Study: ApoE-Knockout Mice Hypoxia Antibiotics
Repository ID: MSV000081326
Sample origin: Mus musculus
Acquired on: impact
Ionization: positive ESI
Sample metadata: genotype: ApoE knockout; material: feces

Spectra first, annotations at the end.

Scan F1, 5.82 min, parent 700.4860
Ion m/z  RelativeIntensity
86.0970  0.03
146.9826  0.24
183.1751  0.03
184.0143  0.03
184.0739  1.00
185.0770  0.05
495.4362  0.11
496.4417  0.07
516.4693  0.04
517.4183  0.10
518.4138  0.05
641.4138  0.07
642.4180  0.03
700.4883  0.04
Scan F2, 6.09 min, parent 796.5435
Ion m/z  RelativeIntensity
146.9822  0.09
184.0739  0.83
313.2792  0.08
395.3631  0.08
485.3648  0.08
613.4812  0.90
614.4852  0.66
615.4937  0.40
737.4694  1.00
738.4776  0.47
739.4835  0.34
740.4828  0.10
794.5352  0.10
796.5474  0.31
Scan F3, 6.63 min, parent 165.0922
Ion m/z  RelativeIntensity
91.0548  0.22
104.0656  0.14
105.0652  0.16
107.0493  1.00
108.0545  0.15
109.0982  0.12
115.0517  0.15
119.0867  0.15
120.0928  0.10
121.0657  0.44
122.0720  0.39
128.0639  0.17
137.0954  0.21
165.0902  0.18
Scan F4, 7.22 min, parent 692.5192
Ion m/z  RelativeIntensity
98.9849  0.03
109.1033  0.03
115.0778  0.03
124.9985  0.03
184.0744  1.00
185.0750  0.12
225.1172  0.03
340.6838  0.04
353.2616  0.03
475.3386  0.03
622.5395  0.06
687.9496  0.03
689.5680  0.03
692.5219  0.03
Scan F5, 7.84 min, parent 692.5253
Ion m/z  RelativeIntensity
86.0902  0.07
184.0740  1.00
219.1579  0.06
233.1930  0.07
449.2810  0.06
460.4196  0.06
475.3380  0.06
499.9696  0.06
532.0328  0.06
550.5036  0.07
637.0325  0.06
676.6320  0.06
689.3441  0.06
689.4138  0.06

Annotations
F1 (700.4860): The ion is C36H72NNaO8P+. Class: Glycerophospholipids.
Annotated peaks: 146.9826 C2H5NaO4P+; 641.4138 C33H63NaO8P+; 700.4883 C36H72NNaO8P+ precursor
F2 (796.5435): C42H80NNaO9P+; most likely C42H80NO9P as [M+Na]+. No structure assigned. Class: Glycerophospholipids.
Annotated peaks: 146.9822 C2H5NaO4P+; 737.4694 C39H71NaO9P+; 738.4776 C39H72NaO9P+•; 796.5474 C42H80NNaO9P+ precursor
F3 (165.0922): The ion is C10H13O2+. Possibly formed in the source.
Annotated peaks: 91.0548 C7H7+; 107.0493 C7H7O+; 119.0867 C9H11+; 120.0928 C9H12+•; 121.0657 C8H9O+; 122.0720 C8H10O+•; 137.0954 C9H13O+; 165.0902 C10H13O2+ precursor
F4 (692.5192): Lipid: PC 29:0 (C37H74NO8P, [M+H]+).
Annotated peaks: 184.0744 C5H15NO4P+; 692.5219 C37H75NO8P+ precursor
F5 (692.5253): PC 29:0, C37H74NO8P, [M+H]+; phosphatidylcholine by its class-specific fragments. Only the total of carbons and double bonds is known.
Annotated peaks: 184.0740 C5H15NO4P+
